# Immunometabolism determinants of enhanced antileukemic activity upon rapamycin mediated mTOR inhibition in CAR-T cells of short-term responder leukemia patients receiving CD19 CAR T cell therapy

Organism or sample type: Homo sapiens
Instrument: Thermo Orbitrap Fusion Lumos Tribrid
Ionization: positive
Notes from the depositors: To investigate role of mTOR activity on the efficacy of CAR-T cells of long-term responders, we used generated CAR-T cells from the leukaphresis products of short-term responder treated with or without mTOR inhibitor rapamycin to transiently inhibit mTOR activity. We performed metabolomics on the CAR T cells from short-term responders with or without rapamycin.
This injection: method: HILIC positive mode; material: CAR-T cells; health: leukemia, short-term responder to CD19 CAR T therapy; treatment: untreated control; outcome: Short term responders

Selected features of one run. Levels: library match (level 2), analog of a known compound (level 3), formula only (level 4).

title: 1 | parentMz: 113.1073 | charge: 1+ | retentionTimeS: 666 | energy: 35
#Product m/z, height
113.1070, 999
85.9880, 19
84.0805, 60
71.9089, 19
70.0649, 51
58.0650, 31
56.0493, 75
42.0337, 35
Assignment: [M+H]+, C6H12N2, C1CN2CCN1CC2, 1,4-Diazabicyclo[2.2.2]octane [level 2]. Belongs to Organoheterocyclic compounds > Diazinanes.
Annotated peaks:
- 42.0337 C2H4N+ (C4H9N lost)
- 56.0493 C3H6N+ (C3H7N lost)
- 58.0650 C3H8N+ (C3H5N lost)
- 70.0649 C4H8N+ (C2H5N lost)
- 84.0805 C5H10N+ (CH3N lost)
- 113.1070 C6H13N2+ precursor

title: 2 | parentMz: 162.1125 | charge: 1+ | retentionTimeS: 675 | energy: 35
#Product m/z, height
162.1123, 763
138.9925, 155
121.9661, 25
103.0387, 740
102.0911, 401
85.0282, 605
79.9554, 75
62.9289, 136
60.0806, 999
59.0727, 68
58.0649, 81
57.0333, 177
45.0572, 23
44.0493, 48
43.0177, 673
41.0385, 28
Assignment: Ion formula C7H16NO3+; adduct and structure open. Class: Organonitrogen compounds. Confidence 1.00.
Annotated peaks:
- 43.0177 C2H3O+
- 44.0493 C2H6N+
- 57.0333 C3H5O+
- 58.0649 C3H8N+
- 60.0806 C3H10N+
- 85.0282 C4H5O2+ (C3H11NO lost)
- 102.0911 C5H12NO+ (C2H4O2 lost)
- 103.0387 C4H7O3+ (C3H9N lost)
- 162.1123 C7H16NO3+ precursor

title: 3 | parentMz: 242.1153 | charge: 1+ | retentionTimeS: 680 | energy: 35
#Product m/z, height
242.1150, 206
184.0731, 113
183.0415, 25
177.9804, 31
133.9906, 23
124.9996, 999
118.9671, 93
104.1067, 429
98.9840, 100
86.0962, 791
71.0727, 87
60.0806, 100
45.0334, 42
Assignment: Ion formula C8H21NO5P+; adduct and structure open. Confidence 0.95.
Ranked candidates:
- C[N+](C)(C)CCOP(=O)(O)OCCCO as [M+H]+ (0.17)
- CC(O)COP(=O)([O-])OCC[N+](C)(C)C as [M+H]+ (in silico) (0.10)
- CC(CO)OP(=O)([O-])OCC[N+](C)(C)C as [M+H]+ (in silico) (0.05)
- none of these (0.68)
Annotated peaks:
- 45.0334 C2H5O+
- 60.0806 C3H10N+
- 86.0962 C5H12N+
- 98.9840 H4O4P+
- 104.1067 C5H14NO+
- 124.9996 C2H6O4P+
- 184.0731 C5H15NO4P+ (C3H6O lost)
- 242.1150 C8H21NO5P+ precursor

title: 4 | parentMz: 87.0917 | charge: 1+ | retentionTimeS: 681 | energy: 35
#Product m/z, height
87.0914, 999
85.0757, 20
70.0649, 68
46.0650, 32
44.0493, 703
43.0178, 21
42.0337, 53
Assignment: Ion formula C4H11N2+; adduct and structure open. Class: Diazinanes. Possibly formed in the source. Confidence 1.00.
Annotated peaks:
- 42.0337 C2H4N+ (C2H7N lost)
- 44.0493 C2H6N+ (C2H5N lost)
- 46.0650 C2H8N+ (C2H3N lost)
- 70.0649 C4H8N+ (NH3 lost)
- 87.0914 C4H11N2+ precursor

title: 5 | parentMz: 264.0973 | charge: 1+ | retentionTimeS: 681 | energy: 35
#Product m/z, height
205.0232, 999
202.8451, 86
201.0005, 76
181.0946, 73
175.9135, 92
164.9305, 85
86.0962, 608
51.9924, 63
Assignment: Ion formula C8H20NNaO5P+; adduct and structure open. This ion alone may not settle the call. Confidence 0.93.
Annotated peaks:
- 86.0962 C5H12N+
- 205.0232 C5H11NaO5P+ (C3H9N lost)

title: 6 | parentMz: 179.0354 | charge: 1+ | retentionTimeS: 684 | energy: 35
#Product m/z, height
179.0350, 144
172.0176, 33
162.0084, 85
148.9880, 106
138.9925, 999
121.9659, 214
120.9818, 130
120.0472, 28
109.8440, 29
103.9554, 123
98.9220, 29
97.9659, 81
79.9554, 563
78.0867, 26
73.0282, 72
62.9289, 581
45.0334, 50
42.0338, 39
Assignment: Unknown.

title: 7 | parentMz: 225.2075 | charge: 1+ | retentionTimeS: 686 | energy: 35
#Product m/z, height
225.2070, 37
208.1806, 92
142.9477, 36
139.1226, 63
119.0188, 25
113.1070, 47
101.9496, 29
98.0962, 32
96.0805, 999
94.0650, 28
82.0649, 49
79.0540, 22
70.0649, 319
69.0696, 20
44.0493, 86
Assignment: C12H25N4+; most likely C12H24N4 as [M+H]+. No structure assigned. Confidence 0.91.
Ranked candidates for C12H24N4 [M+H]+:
- CC1CC2NC(C)NC3NC(C)CC(N1)C23 (0.19)
- 5,12-dimethyl-1,4,8,11-tetrazacyclotetradeca-4,11-diene, CC1=NCCNCCC(C)=NCCNCC1 (0.08)
- CC1CC2NC(C)CC3NC(C)CC(N1)N32 (0.07)
- none of these (0.66)
Annotated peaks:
- 44.0493 C2H6N+
- 70.0649 C4H8N+
- 82.0649 C5H8N+
- 96.0805 C6H10N+
- 113.1070 C6H13N2+
- 139.1226 C8H15N2+ (C4H10N2 lost)
- 208.1806 C12H22N3+ (NH3 lost)
- 225.2070 C12H25N4+ precursor

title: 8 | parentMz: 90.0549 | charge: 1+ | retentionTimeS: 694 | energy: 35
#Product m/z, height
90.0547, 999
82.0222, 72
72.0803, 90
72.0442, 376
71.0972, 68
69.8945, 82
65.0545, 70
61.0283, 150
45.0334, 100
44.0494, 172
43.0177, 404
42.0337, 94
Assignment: Formula C3H7NO2, ion [M+H]+. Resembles beta-Alanine (C(N)CC(=O)O) but not peak for peak; possibly an isomer. Belongs to Organic acids and derivatives / Carboxylic acids and derivatives.
Annotated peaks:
- 43.0177 C2H3O+ (CH5NO lost)
- 44.0494 C2H6N+ (CH2O2 lost)
- 45.0334 C2H5O+ (CH3NO lost)
- 61.0283 C2H5O2+ (CH3N lost)
- 72.0442 C3H6NO+ (H2O lost)
- 90.0547 C3H8NO2+ precursor
